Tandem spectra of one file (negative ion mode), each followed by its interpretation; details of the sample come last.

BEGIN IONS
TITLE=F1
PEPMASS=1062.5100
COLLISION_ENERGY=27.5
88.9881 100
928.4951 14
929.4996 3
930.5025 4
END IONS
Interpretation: Not annotated.

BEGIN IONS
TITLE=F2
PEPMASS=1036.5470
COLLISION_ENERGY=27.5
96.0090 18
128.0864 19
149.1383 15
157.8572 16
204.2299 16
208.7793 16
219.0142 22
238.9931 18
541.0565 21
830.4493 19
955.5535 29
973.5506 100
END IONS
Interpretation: No confident match or formula.

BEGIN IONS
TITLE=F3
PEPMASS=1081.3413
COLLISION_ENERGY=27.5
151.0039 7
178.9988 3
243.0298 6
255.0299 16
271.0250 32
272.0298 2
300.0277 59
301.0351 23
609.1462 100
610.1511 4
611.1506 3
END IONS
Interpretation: Not annotated.

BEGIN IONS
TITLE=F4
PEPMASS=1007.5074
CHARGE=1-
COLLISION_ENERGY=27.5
71.0139 18 C3H3O2-
73.0296 8 C3H5O2-
83.0139 4
85.0296 10 C4H5O2-
87.0089 2
87.0453 2
89.0245 5 C3H5O3-
101.0245 14 C4H5O3-
111.0090 3
113.0246 9 C5H5O3-
133.0295 3
135.0453 3
161.0246 4
161.0456 6 C6H9O5-
255.1973 2
399.2391 100 C21H35O7-
400.2430 2
417.2498 38 C21H37O8-
459.2603 29 C23H39O9-
END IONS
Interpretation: The ion is C48H79O22-.

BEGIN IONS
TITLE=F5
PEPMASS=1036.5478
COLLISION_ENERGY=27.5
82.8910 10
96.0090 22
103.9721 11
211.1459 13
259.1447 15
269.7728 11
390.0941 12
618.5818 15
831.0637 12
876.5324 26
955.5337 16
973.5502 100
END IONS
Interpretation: Unassigned.

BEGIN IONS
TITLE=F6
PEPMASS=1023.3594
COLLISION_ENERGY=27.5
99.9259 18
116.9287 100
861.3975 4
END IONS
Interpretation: No confident match or formula.

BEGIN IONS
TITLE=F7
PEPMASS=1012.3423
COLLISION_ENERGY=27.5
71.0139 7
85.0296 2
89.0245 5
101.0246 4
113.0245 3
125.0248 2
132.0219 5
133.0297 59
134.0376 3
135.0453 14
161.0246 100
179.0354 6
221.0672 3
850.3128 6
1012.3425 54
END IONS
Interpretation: Unknown.

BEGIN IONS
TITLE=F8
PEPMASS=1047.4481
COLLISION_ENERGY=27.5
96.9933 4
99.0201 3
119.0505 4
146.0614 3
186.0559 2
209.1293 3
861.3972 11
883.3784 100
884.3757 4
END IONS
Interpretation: Unknown.

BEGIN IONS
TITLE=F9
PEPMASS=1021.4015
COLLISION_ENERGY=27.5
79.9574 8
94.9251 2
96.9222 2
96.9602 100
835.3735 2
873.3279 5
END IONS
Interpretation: Not annotated.

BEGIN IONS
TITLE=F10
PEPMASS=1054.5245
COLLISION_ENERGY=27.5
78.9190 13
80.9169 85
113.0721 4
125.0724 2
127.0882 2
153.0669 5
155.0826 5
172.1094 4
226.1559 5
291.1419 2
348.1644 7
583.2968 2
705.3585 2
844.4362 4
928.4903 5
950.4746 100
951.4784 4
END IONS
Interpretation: No confident match or formula.

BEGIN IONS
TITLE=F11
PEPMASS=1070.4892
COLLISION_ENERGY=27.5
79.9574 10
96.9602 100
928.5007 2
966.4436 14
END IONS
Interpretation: Unassigned.

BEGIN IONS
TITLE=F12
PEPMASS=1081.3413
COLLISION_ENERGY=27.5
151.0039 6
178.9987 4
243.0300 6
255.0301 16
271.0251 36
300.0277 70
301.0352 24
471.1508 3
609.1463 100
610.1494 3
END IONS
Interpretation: No confident match or formula.

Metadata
Source given for the study: Leonurus japonicus
Instrument: Q Exactive
Study: Reference metabolome of Leonurus japonicus, several tissues, redundant spectra removed
